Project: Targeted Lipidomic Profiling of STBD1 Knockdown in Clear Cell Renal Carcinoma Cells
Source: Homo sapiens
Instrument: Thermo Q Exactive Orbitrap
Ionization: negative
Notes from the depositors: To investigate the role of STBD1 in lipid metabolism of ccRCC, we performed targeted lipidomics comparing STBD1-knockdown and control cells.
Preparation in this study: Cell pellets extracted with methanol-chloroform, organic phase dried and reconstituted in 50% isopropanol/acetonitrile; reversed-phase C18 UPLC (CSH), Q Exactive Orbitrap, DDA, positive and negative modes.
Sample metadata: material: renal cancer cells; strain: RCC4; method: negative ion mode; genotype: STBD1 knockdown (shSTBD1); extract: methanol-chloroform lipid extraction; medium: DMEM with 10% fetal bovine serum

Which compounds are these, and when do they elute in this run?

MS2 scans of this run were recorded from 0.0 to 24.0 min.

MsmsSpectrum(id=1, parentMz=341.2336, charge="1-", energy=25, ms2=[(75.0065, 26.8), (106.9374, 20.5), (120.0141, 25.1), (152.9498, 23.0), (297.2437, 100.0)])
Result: Composition C19H33O5-; not identified further. (p = 0.98). Retention 22.5 min.
Peak formulas, by exact mass: 297.2437: C18H33O3-

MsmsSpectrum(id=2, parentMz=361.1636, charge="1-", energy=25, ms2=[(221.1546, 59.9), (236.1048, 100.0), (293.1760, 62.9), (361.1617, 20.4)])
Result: C18H26NaO6-; most likely C17H26O4 as [M-H+HCOONa]-. No structure assigned. Another ion of the same compound would help confirm this. (p = 0.92). Retention 19.6 min.
Peak formulas, by exact mass: 361.1617: C18H26NaO6- precursor | 293.1760: C17H25O4- | 236.1048: C13H16O4-• | 221.1546: C14H21O2-

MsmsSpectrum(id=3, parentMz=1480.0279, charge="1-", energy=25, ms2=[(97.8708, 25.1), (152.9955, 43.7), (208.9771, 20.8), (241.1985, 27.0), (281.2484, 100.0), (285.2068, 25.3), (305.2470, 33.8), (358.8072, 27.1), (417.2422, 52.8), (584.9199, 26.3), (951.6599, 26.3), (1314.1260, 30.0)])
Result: Composition C83H149O17P2-; not identified further. Likely class: Glycerophospholipids. (p = 0.91). Retention 15.9 min.
Peak formulas, by exact mass: 417.2422: C28H33O3- | 285.2068: C16H29O4- | 281.2484: C18H33O2- | 208.9771: C5H7O5P2- | 152.9955: C3H6O5P-

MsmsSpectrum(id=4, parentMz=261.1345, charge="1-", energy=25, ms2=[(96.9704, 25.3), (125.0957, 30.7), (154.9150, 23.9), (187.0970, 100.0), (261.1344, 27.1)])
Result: Composition C12H21O6-; not identified further. (p = 0.96). Retention 23.9 min.
Peak formulas, by exact mass: 261.1344: C12H21O6- precursor | 187.0970: C9H15O4-

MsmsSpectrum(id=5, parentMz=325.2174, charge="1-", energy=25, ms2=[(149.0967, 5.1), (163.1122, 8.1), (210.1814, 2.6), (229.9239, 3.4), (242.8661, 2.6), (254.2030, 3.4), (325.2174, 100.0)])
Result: Composition C22H29O2-; not identified further. (p = 0.97). Retention 16.1 min.
Peak formulas, by exact mass: 325.2174: C22H29O2- precursor | 254.2030: C19H26-• | 163.1122: C11H15O- | 149.0967: C10H13O-
